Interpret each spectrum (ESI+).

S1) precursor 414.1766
- 83.050[11] = C5H7O+
- 95.050[12] = C6H7O+
- 99.045[14] = C5H7O2+
- 109.065[14] = C7H9O+
- 111.044[15] = C6H7O2+
- 123.081[13]
- 137.060[11] = C8H9O2+
- 161.096[13]
- 163.076[11] = C10H11O2+
- 173.095[13]
- 177.090[15]
- 190.109[18]
- 215.106[12] = C14H15O2+
- 227.106[12] = C15H15O2+
- 245.116[16] = C15H17O3+
- 271.133[14] = C17H19O3+
- 273.112[15] = C16H17O4+
- 287.128[16] = C17H19O4+
- 291.123[11] = C16H19O5+
- 305.138[16] = C17H21O5+
- 315.122[25] = C18H19O5+ (loss of CH9NO4)
- 315.158[13]
- 319.118[17] = C17H19O6+ (loss of C2H9NO3)
- 333.133[49] = C18H21O6+ (loss of CH7NO3)
- 343.119[14]
- 343.156[16]
- 351.107[15] = C17H19O8+ (loss of C2H9NO)
- 351.143[40] = C18H23O7+ (loss of CH5NO2)
- 361.128[56] = C19H21O7+ (loss of 2 H2O + NH3)
- 361.166[28]
- 379.101[15]
- 379.138[100] = C19H23O8+ (loss of H2O + NH3)
- 379.177[17]
- 396.156[20]
- 397.111[14]
- 397.150[71] = C19H25O9+ (loss of NH3)
ID: C19H28NO9+; most likely C19H24O9 as [M+NH4]+. No structure assigned. Estimated probability 0.91. It comes off at 250 s.

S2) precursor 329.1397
- 81.070[1]
- 83.050[1]
- 95.050[1] = C6H7O+
- 97.065[1]
- 99.044[1]
- 101.060[1]
- 107.086[1]
- 109.065[1] = C7H9O+
- 117.055[1]
- 121.065[1] = C8H9O+
- 123.081[1]
- 125.060[1]
- 130.086[1]
- 139.075[1]
- 145.101[1]
- 147.081[1]
- 151.075[1]
- 177.091[1]
- 187.112[1]
- 247.132[1]
- 258.102[2] = C17H12N3+ (loss of C3H5NO)
- 259.110[4] = C17H13N3+•
- 269.094[1]
- 272.117[1] = C18H14N3+ (loss of C2H3NO)
- 273.126[10] = C18H15N3+•
- 275.128[1]
- 283.111[1]
- 284.118[21] = C19H14N3+ (loss of CH3NO)
- 285.125[1]
- 286.133[2]
- 294.139[1]
- 300.113[4] = C19H14N3O+ (loss of CH3N)
- 301.146[1]
- 311.130[17] = C20H15N4+ (loss of H2O)
- 312.114[3]
- 329.140[100] = C20H17N4O+ (precursor)
ID: Ion formula C20H17N4O+; adduct and structure open. Estimated probability 1.00. It comes off at 248 s.

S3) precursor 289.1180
- 83.050[2]
- 86.097[4] = C5H12N+
- 95.050[3]
- 95.086[2]
- 97.065[2]
- 107.086[2]
- 119.086[2]
- 121.101[2]
- 123.081[2]
- 133.101[2]
- 135.081[2]
- 144.066[2]
- 158.060[2]
- 159.117[2]
- 173.096[2]
- 176.092[4]
- 197.108[2]
- 225.102[3] = C14H13N2O+ (loss of CH2O2 + H2O)
- 227.118[2]
- 229.097[3]
- 229.135[8]
- 230.081[2]
- 230.117[2]
- 243.114[14] = C14H15N2O2+ (loss of CH2O2)
- 243.138[2]
- 244.098[2]
- 245.129[8] = C14H17N2O2+ (loss of CO2)
- 253.097[2]
- 257.094[4]
- 257.128[13]
- 261.123[3]
- 271.073[5]
- 271.108[71] = C15H15N2O3+ (loss of H2O)
- 271.142[8]
- 272.094[2]
- 289.118[100] = C15H17N2O4+ (precursor)
ID: Ion formula C15H17N2O4+; adduct and structure open. Estimated probability 1.00. It comes off at 246 s.

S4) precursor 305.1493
- 81.070[2] = C6H9+
- 83.050[2] = C5H7O+
- 93.070[2] = C7H9+
- 95.049[2] = C6H7O+
- 99.045[2] = C5H7O2+
- 109.065[2] = C7H9O+
- 119.086[2] = C9H11+
- 121.101[2]
- 135.081[2]
- 147.081[2] = C10H11O+
- 157.101[2] = C12H13+
- 159.118[2]
- 171.116[2] = C13H15+
- 199.112[2] = C14H15O+
- 213.127[2] = C15H17O+ (loss of CH4N2O3)
- 229.134[4] = C14H17N2O+ (loss of C2H4O3)
- 231.112[2] = C13H15N2O2+ (loss of C3H6O2)
- 241.096[2]
- 241.123[2]
- 245.096[3]
- 245.129[13] = C14H17N2O2+ (loss of C2H4O2)
- 255.112[3] = C15H15N2O2+ (loss of CH6O2)
- 259.107[4]
- 259.147[3]
- 260.130[2]
- 261.124[2] = C14H17N2O3+ (loss of C2H4O)
- 261.162[3]
- 269.090[2]
- 269.129[2] = C16H17N2O2+ (loss of 2 H2O)
- 273.090[2]
- 273.123[33] = C15H17N2O3+ (loss of CH4O)
- 281.976[2]
- 287.102[10]
- 287.139[19] = C16H19N2O3+ (loss of H2O)
- 288.087[2]
- 305.151[100] = C16H21N2O4+ (precursor)
ID: Ion formula C16H21N2O4+; adduct and structure open. Estimated probability 0.99. It comes off at 243 s.

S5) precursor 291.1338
- 84.081[5] = C5H10N+
- 95.049[1] = C6H7O+
- 101.060[3] = C5H9O2+
- 123.081[1]
- 124.076[2] = C7H10NO+
- 132.084[10]
- 135.081[1]
- 145.101[1]
- 147.080[2] = C10H11O+
- 157.101[2] = C12H13+
- 160.075[4] = C10H10NO+
- 161.108[2]
- 162.127[2] = C11H16N+
- 175.111[2]
- 185.096[2] = C13H13O+
- 185.133[1]
- 203.107[1] = C13H15O2+ (loss of C2H4N2O2)
- 205.097[9] = C11H13N2O2+ (loss of C4H6O2)
- 217.097[3] = C12H13N2O2+ (loss of C3H6O2)
- 227.107[2]
- 228.102[2] = C14H14NO2+ (loss of CH5NO2)
- 229.133[1] = C14H17N2O+ (loss of CH2O3)
- 230.190[2]
- 231.112[4] = C13H15N2O2+ (loss of C2H4O2)
- 245.092[3] = C13H13N2O3+ (loss of C2H6O)
- 245.131[6]
- 246.111[2]
- 247.109[2] = C13H15N2O3+ (loss of C2H4O)
- 247.145[2]
- 259.108[5] = C14H15N2O3+ (loss of CH4O)
- 259.144[2]
- 273.087[5]
- 273.123[35] = C15H17N2O3+ (loss of H2O)
- 273.156[3]
- 274.108[3] = C15H16NO4+ (loss of NH3)
- 291.134[100] = C15H19N2O4+ (precursor)
ID: Ion formula C15H19N2O4+; adduct and structure open. Estimated probability 1.00. It comes off at 245 s.

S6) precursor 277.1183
- 107.086[2] = C8H11+
- 109.065[2] = C7H9O+
- 119.086[2] = C9H11+
- 135.081[2]
- 143.086[2] = C11H11+
- 145.101[2]
- 147.044[4] = C9H7O2+
- 147.092[3] = C9H11N2+
- 157.101[2] = C12H13+
- 161.096[3]
- 171.080[3] = C12H11O+
- 171.117[2] = C13H15+
- 175.074[3]
- 175.112[2] = C12H15O+
- 185.096[2] = C13H13O+ (loss of CH4N2O3)
- 189.090[3]
- 203.107[2] = C13H15O2+ (loss of CH2N2O2)
- 215.122[3]
- 217.097[5] = C12H13N2O2+ (loss of C2H4O2)
- 217.134[3]
- 228.102[5]
- 231.113[45] = C13H15N2O2+ (loss of CH2O2)
- 232.096[3]
- 233.129[2] = C13H17N2O2+ (loss of CO2)
- 233.164[3]
- 235.108[2] = C12H15N2O3+ (loss of C2H2O)
- 241.097[4] = C14H13N2O2+ (loss of 2 H2O)
- 245.093[7] = C13H13N2O3+ (loss of CH4O)
- 245.129[20]
- 249.124[2] = C13H17N2O3+ (loss of CO)
- 259.070[3]
- 259.108[27] = C14H15N2O3+ (loss of H2O)
- 259.144[11]
- 260.098[3]
- 260.129[3]
- 277.119[100] = C14H17N2O4+ (precursor)
ID: C14H17N2O4+; most likely C14H16N2O4 as [M+H]+. No structure assigned. Estimated probability 0.71. It comes off at 243 s.

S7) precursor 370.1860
- 86.061[2] = C4H8NO+
- 99.044[2] = C5H7O2+
- 109.065[2] = C7H9O+
- 112.076[2] = C6H10NO+
- 122.097[2] = C8H12N+
- 126.092[2] = C7H12NO+
- 135.080[2]
- 136.076[6] = C8H10NO+
- 138.091[14] = C8H12NO+
- 141.066[8]
- 153.091[3] = C9H13O2+
- 154.086[13] = C8H12NO2+
- 156.102[5] = C8H14NO2+
- 163.075[2] = C10H11O2+
- 172.097[2] = C8H14NO3+
- 215.106[2]
- 229.122[2] = C15H17O2+
- 243.137[2] = C16H19O2+
- 245.117[2] = C15H17O3+
- 247.133[2] = C15H19O3+
- 261.112[2] = C15H17O4+
- 271.133[3] = C17H19O3+ (loss of CH9NO4)
- 289.107[2] = C16H17O5+ (loss of C2H11NO2)
- 289.144[3] = C17H21O4+ (loss of CH7NO3)
- 299.128[2] = C18H19O4+ (loss of H9NO3)
- 307.118[4] = C16H19O6+ (loss of C2H9NO)
- 307.155[3] = C17H23O5+ (loss of CH5NO2)
- 317.102[2]
- 317.139[5] = C18H21O5+ (loss of 2 H2O + NH3)
- 335.113[7]
- 335.150[7] = C18H23O6+ (loss of H2O + NH3)
- 352.134[2]
- 352.176[9] = C18H26NO6+ (loss of H2O)
- 353.123[6]
- 353.161[4] = C18H25O7+ (loss of NH3)
- 370.187[100] = C18H28NO7+ (precursor)
ID: Ion formula C18H28NO7+; adduct and structure open. Estimated probability 0.98. It comes off at 254 s.

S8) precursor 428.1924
- 83.050[17] = C5H7O+
- 99.045[20] = C5H7O2+
- 109.065[18] = C7H9O+
- 111.044[16] = C6H7O2+
- 125.060[16] = C7H9O2+
- 155.034[37] = C7H7O4+
- 163.076[19] = C10H11O2+
- 173.096[16]
- 179.070[16] = C10H11O3+
- 191.107[16] = C12H15O2+
- 199.112[17] = C14H15O+
- 227.107[21] = C15H15O2+
- 229.123[15]
- 231.102[22] = C14H15O3+
- 241.123[17]
- 243.102[16]
- 245.118[15] = C15H17O3+
- 257.118[17]
- 259.133[21] = C16H19O3+
- 301.144[17] = C18H21O4+
- 315.123[20] = C18H19O5+
- 319.118[18] = C17H19O6+
- 329.139[47] = C19H21O5+ (loss of CH9NO4)
- 333.135[17]
- 347.112[26] = C18H19O7+ (loss of C2H11NO2)
- 347.150[35]
- 357.133[28] = C20H21O6+ (loss of H9NO3)
- 365.119[48]
- 365.164[29]
- 375.106[23]
- 375.144[74] = C20H23O7+ (loss of 2 H2O + NH3)
- 393.117[68]
- 393.156[100] = C20H25O8+ (loss of H2O + NH3)
- 410.133[20]
- 411.128[63]
- 411.168[50]
ID: C20H30NO9+; most likely C20H26O9 as [M+NH4]+. No structure assigned. Estimated probability 0.93. It comes off at 246 s.

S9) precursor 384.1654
- 99.045[16] = C5H7O2+
- 109.065[14] = C7H9O+
- 111.045[16] = C6H7O2+
- 125.060[15] = C7H9O2+
- 147.081[12] = C10H11O+
- 161.096[14]
- 168.101[20] = C9H14NO2+
- 173.096[14]
- 187.112[14] = C13H15O+
- 215.107[21] = C14H15O2+
- 217.123[14] = C14H17O2+
- 227.106[15] = C15H15O2+
- 229.123[14] = C15H17O2+
- 243.101[24] = C15H15O3+
- 257.118[23] = C16H17O3+
- 259.132[15] = C16H19O3+
- 261.112[17] = C15H17O4+
- 271.133[13] = C17H19O3+
- 275.128[19] = C16H19O4+
- 285.113[22] = C17H17O4+ (loss of CH9NO4)
- 285.149[15]
- 289.107[16] = C16H17O5+ (loss of C2H9NO3)
- 303.123[48] = C17H19O5+ (loss of CH7NO3)
- 303.160[16]
- 313.143[17]
- 321.133[48] = C17H21O6+ (loss of CH5NO2)
- 330.135[16]
- 331.118[44] = C18H19O6+ (loss of 2 H2O + NH3)
- 331.155[26]
- 348.145[13] = C18H22NO6+ (loss of 2 H2O)
- 349.129[100] = C18H21O7+ (loss of H2O + NH3)
- 349.166[26]
- 366.111[34]
- 366.153[16]
- 367.138[100] = C18H23O8+ (loss of NH3)
- 367.175[13]
ID: Ion formula C18H26NO8+; adduct and structure open. Estimated probability 1.00. It comes off at 247 s.

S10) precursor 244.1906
- 84.081[3] = C5H10N+
- 86.097[3] = C5H12N+
- 98.060[3] = C5H8NO+
- 98.097[3] = C6H12N+
- 101.060[9] = C5H9O2+
- 109.065[2] = C7H9O+
- 114.092[4] = C6H12NO+
- 121.065[2] = C8H9O+
- 124.076[2] = C7H10NO+
- 125.060[3] = C7H9O2+
- 128.071[2] = C6H10NO2+
- 130.086[8] = C6H12NO2+
- 142.086[2] = C7H12NO2+
- 144.102[2] = C7H14NO2+
- 152.107[2]
- 152.143[13] = C10H18N+ (loss of C3H8O3)
- 156.102[36] = C8H14NO2+ (loss of C5H12O)
- 170.117[2] = C9H16NO2+ (loss of C4H10O)
- 170.154[16] = C10H20NO+ (loss of C3H6O2)
- 181.086[2]
- 184.134[7] = C10H18NO2+ (loss of C3H8O)
- 184.170[36] = C11H22NO+ (loss of C2H4O2)
- 191.107[2]
- 198.092[2]
- 200.093[3]
- 202.044[2]
- 202.143[3] = C10H20NO3+ (loss of C3H6)
- 203.047[9]
- 209.117[2]
- 212.141[2]
- 212.164[29] = C12H22NO2+ (loss of CH4O)
- 226.070[2]
- 226.087[3]
- 226.179[9]
- 227.090[2]
- 244.191[100] = C13H26NO3+ (precursor)
ID: C13H26NO3+; most likely C13H25NO3 as [M+H]+. No structure assigned. Estimated probability 0.90. It comes off at 241 s.

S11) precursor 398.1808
- 109.065[13] = C7H9O+
- 123.080[13]
- 157.101[13] = C12H13+
- 173.096[13]
- 203.106[18] = C13H15O2+
- 213.127[13] = C15H17O+
- 215.106[17] = C14H15O2+
- 229.123[18] = C15H17O2+
- 231.101[14] = C14H15O3+
- 243.137[15] = C16H19O2+
- 253.121[14] = C17H17O2+
- 257.116[22] = C16H17O3+
- 271.133[22] = C17H19O3+
- 275.128[16] = C16H19O4+
- 289.143[21] = C17H21O4+
- 291.076[25]
- 299.128[30] = C18H19O4+ (loss of CH9NO4)
- 301.144[18] = C18H21O4+ (loss of CH7NO4)
- 317.102[17] = C17H17O6+ (loss of C2H11NO2)
- 317.139[55] = C18H21O5+ (loss of CH7NO3)
- 321.132[13]
- 327.122[22] = C19H19O5+ (loss of H9NO3)
- 335.112[36] = C17H19O7+ (loss of C2H9NO)
- 335.149[41] = C18H23O6+ (loss of CH5NO2)
- 345.096[14]
- 345.134[52] = C19H21O6+ (loss of 2 H2O + NH3)
- 345.170[19]
- 362.163[15]
- 363.106[36]
- 363.144[100] = C19H23O7+ (loss of H2O + NH3)
- 363.181[13]
- 380.126[21]
- 380.176[17]
- 381.117[41]
- 381.155[85] = C19H25O8+ (loss of NH3)
- 398.184[49] = C19H28NO8+ (precursor)
ID: C19H28NO8+; most likely C19H24O8 as [M+NH4]+. No structure assigned. Estimated probability 0.96. It comes off at 255 s.

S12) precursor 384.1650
- 79.055[11] = C6H7+
- 109.065[16] = C7H9O+
- 125.060[14] = C7H9O2+
- 159.080[12] = C11H11O+
- 173.096[15]
- 187.112[13] = C13H15O+
- 215.107[18] = C14H15O2+
- 224.091[13] = C11H14NO4+
- 227.108[13] = C15H15O2+
- 229.122[14] = C15H17O2+
- 233.116[13] = C14H17O3+
- 241.122[15] = C16H17O2+
- 243.102[15] = C15H15O3+
- 243.137[11] = C16H19O2+
- 257.117[18] = C16H17O3+
- 259.132[14]
- 261.113[14] = C15H17O4+
- 275.128[19] = C16H19O4+
- 285.113[22] = C17H17O4+ (loss of CH9NO4)
- 285.149[16]
- 289.107[13] = C16H17O5+ (loss of C2H9NO3)
- 303.123[38] = C17H19O5+ (loss of CH7NO3)
- 303.158[13]
- 313.107[14] = C18H17O5+ (loss of H9NO3)
- 313.143[14]
- 321.133[43] = C17H21O6+ (loss of CH5NO2)
- 330.135[23] = C18H20NO5+ (loss of 3 H2O)
- 331.117[32] = C18H19O6+ (loss of 2 H2O + NH3)
- 331.154[27]
- 348.148[12]
- 349.128[100] = C18H21O7+ (loss of H2O + NH3)
- 349.166[32]
- 366.110[37]
- 366.155[15] = C18H24NO7+ (loss of H2O)
- 367.138[90] = C18H23O8+ (loss of NH3)
- 367.176[14]
ID: Ion formula C18H26NO8+; adduct and structure open. Estimated probability 1.00. It comes off at 253 s.

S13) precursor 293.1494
- 84.081[2] = C5H10N+
- 107.086[2] = C8H11+
- 109.065[2] = C7H9O+
- 119.086[2] = C9H11+
- 124.076[2] = C7H10NO+
- 131.086[2] = C10H11+
- 145.101[2]
- 147.044[2] = C9H7O2+
- 147.092[12] = C9H11N2+
- 152.071[2] = C8H10NO2+
- 159.080[2] = C11H11O+
- 159.117[2]
- 161.096[2]
- 161.133[2] = C12H17+
- 173.096[3]
- 187.111[3] = C13H15O+
- 190.086[2] = C11H12NO2+
- 229.134[3] = C14H17N2O+ (loss of CH2O2 + H2O)
- 231.116[2]
- 231.150[2] = C14H19N2O+ (loss of CH2O3)
- 232.133[2] = C14H18NO2+ (loss of CH3NO2)
- 233.092[2] = C12H13N2O3+ (loss of C3H8O)
- 233.133[3]
- 243.113[3] = C14H15N2O2+ (loss of CH6O2)
- 247.108[2] = C13H15N2O3+ (loss of C2H6O)
- 247.144[6] = C14H19N2O2+ (loss of CH2O2)
- 248.091[2]
- 248.127[2]
- 249.160[4] = C14H21N2O2+ (loss of CO2)
- 257.128[7] = C15H17N2O2+ (loss of 2 H2O)
- 261.088[2]
- 261.124[9] = C14H17N2O3+ (loss of CH4O)
- 275.102[6]
- 275.139[36] = C15H19N2O3+ (loss of H2O)
- 276.124[3]
- 293.150[100] = C15H21N2O4+ (precursor)
ID: C15H21N2O4+; most likely C15H20N2O4 as [M+H]+. No structure assigned. Estimated probability 0.87. It comes off at 234 s.
Structure candidates for C15H20N2O4 [M+H]+, most likely first: Epiderstatin, CC1CC(C)C(O)=NC1=CC(=O)CC1CC(=O)N=C(O)C1 (22%); none of these (78%)

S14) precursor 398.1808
- 83.050[16] = C5H7O+
- 99.044[15] = C5H7O2+
- 109.065[14] = C7H9O+
- 123.080[15]
- 157.100[16]
- 159.080[15] = C11H11O+
- 161.096[15]
- 173.096[16]
- 177.091[18] = C11H13O2+
- 185.096[14] = C13H13O+
- 187.112[15] = C13H15O+
- 189.091[14] = C12H13O2+
- 211.111[14] = C15H15O+
- 215.106[17] = C14H15O2+
- 229.122[17] = C15H17O2+
- 245.117[14] = C15H17O3+
- 257.117[23] = C16H17O3+
- 271.134[21] = C17H19O3+
- 273.149[14] = C17H21O3+
- 283.133[14] = C18H19O3+
- 299.128[30] = C18H19O4+ (loss of CH9NO4)
- 301.144[14] = C18H21O4+ (loss of CH7NO4)
- 303.122[15]
- 317.102[25] = C17H17O6+ (loss of C2H11NO2)
- 317.138[60] = C18H21O5+ (loss of CH7NO3)
- 327.123[26] = C19H19O5+ (loss of H9NO3)
- 335.114[35] = C17H19O7+ (loss of C2H9NO)
- 335.146[32]
- 345.097[16]
- 345.134[52] = C19H21O6+ (loss of 2 H2O + NH3)
- 363.107[38]
- 363.144[100] = C19H23O7+ (loss of H2O + NH3)
- 380.122[30]
- 380.178[20]
- 381.117[49]
- 381.155[89] = C19H25O8+ (loss of NH3)
ID: C19H28NO8+; most likely C19H24O8 as [M+NH4]+. No structure assigned. Estimated probability 0.94. It comes off at 242 s.

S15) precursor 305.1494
- 81.071[2]
- 85.065[2]
- 95.049[2]
- 95.086[2]
- 97.065[2]
- 105.070[2]
- 109.065[2]
- 119.086[2]
- 124.076[2]
- 133.101[2]
- 137.060[2]
- 145.101[2]
- 147.081[2]
- 171.117[2]
- 173.096[2]
- 199.112[2]
- 213.102[2]
- 229.134[2]
- 231.113[2]
- 243.150[2]
- 245.094[3]
- 245.129[23] = C14H17N2O2+ (loss of C2H4O2)
- 255.113[5] = C15H15N2O2+ (loss of CH6O2)
- 259.111[4]
- 259.146[4]
- 261.124[3] = C14H17N2O3+ (loss of C2H4O)
- 261.160[2]
- 269.092[2]
- 273.123[55] = C15H17N2O3+ (loss of CH4O)
- 281.975[2]
- 287.102[10]
- 287.138[15] = C16H19N2O3+ (loss of H2O)
- 287.169[2]
- 288.089[2]
- 288.124[2]
- 305.151[100] = C16H21N2O4+ (precursor)
ID: C16H21N2O4+; most likely C16H20N2O4 as [M+H]+. No structure assigned. Estimated probability 0.88. It comes off at 234 s.
Structure candidates for C16H20N2O4 [M+H]+, most likely first: Tomaymycin, CC=C1CC2C(OC)Nc3cc(O)c(OC)cc3C(=O)N2C1 (39%); none of these (61%)

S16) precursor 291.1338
- 84.081[5] = C5H10N+
- 101.060[2] = C5H9O2+
- 121.065[2] = C8H9O+
- 131.086[2] = C10H11+
- 132.084[11]
- 147.080[2] = C10H11O+
- 147.092[2] = C9H11N2+
- 157.101[2] = C12H13+
- 159.092[2] = C10H11N2+
- 159.117[1]
- 160.075[3] = C10H10NO+
- 161.096[2]
- 161.107[2]
- 174.091[2] = C11H12NO+
- 175.111[2] = C12H15O+
- 185.095[2]
- 199.113[2] = C14H15O+ (loss of CH4N2O3)
- 203.107[2] = C13H15O2+ (loss of C2H4N2O2)
- 205.097[9] = C11H13N2O2+ (loss of C4H6O2)
- 217.097[3] = C12H13N2O2+ (loss of C3H6O2)
- 227.108[2]
- 228.103[2]
- 231.112[4] = C13H15N2O2+ (loss of C2H4O2)
- 245.092[3] = C13H13N2O3+ (loss of C2H6O)
- 245.131[7]
- 246.110[2]
- 247.109[3]
- 247.144[2] = C14H19N2O2+ (loss of CO2)
- 255.109[2]
- 259.108[6] = C14H15N2O3+ (loss of CH4O)
- 259.146[3]
- 273.086[5]
- 273.123[22] = C15H17N2O3+ (loss of H2O)
- 273.156[3]
- 274.107[2] = C15H16NO4+ (loss of NH3)
- 291.134[100] = C15H19N2O4+ (precursor)
ID: Ion formula C15H19N2O4+; adduct and structure open. Estimated probability 1.00. It comes off at 251 s.

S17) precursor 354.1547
- 83.050[16] = C5H7O+
- 95.050[15] = C6H7O+
- 107.086[20] = C8H11+
- 109.065[16] = C7H9O+
- 120.081[58] = C8H10N+
- 123.081[14]
- 135.081[18]
- 138.091[100] = C8H12NO+
- 159.117[17]
- 173.096[14]
- 185.097[14] = C13H13O+
- 203.107[18] = C13H15O2+
- 213.126[16]
- 217.123[15] = C14H17O2+
- 227.107[15] = C15H15O2+
- 229.122[15] = C15H17O2+
- 231.102[19] = C14H15O3+
- 245.117[22] = C15H17O3+
- 255.102[14] = C16H15O3+ (loss of CH9NO4)
- 259.098[15]
- 273.113[38] = C16H17O4+ (loss of CH7NO3)
- 277.109[19]
- 290.140[17] = C16H20NO4+ (loss of CH2O2 + H2O)
- 291.122[26] = C16H19O5+ (loss of CH5NO2)
- 301.108[32] = C17H17O5+ (loss of 2 H2O + NH3)
- 301.143[15]
- 308.153[15]
- 318.135[24]
- 318.172[20]
- 319.119[55] = C17H19O6+ (loss of H2O + NH3)
- 319.155[15]
- 336.101[18]
- 336.147[57]
- 336.183[49]
- 337.129[69]
- 337.167[16]
ID: Ion formula C17H24NO7+; adduct and structure open. Estimated probability 0.99. It comes off at 243 s.

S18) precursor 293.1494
- 95.050[2] = C6H7O+
- 124.076[3] = C7H10NO+
- 131.086[2] = C10H11+
- 131.118[3] = C6H15N2O+
- 142.086[3] = C7H12NO2+
- 145.101[2]
- 147.044[4] = C9H7O2+
- 147.080[2] = C10H11O+
- 147.092[3] = C9H11N2+
- 152.071[3] = C8H10NO2+
- 159.080[3] = C11H11O+
- 159.117[2]
- 161.096[3]
- 163.039[3] = C9H7O3+
- 173.096[3]
- 187.074[2]
- 187.111[4]
- 190.085[2]
- 215.107[2] = C14H15O2+ (loss of CH6N2O2)
- 229.124[2]
- 229.134[2] = C14H17N2O+ (loss of CH2O2 + H2O)
- 231.112[2] = C13H15N2O2+ (loss of C2H6O2)
- 233.092[2] = C12H13N2O3+ (loss of C3H8O)
- 233.128[3] = C13H17N2O2+ (loss of C2H4O2)
- 243.113[6] = C14H15N2O2+ (loss of CH6O2)
- 247.107[2]
- 247.148[5]
- 248.128[3] = C14H18NO3+ (loss of CH3NO)
- 249.124[3] = C13H17N2O3+ (loss of C2H4O)
- 257.127[4]
- 258.113[2] = C15H16NO3+ (loss of H2O + NH3)
- 261.124[11] = C14H17N2O3+ (loss of CH4O)
- 275.102[6]
- 275.139[32] = C15H19N2O3+ (loss of H2O)
- 276.124[3]
- 293.151[100] = C15H21N2O4+ (precursor)
ID: Ion formula C15H21N2O4+; adduct and structure open. Estimated probability 0.98. It comes off at 239 s.

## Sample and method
Source given for the study: environmental samples
MS platform: Q Exactive
Preparation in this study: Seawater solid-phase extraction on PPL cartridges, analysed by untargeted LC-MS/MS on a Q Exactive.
Material: coastal sea water DOM
Extract: PPL solid-phase extraction
Title: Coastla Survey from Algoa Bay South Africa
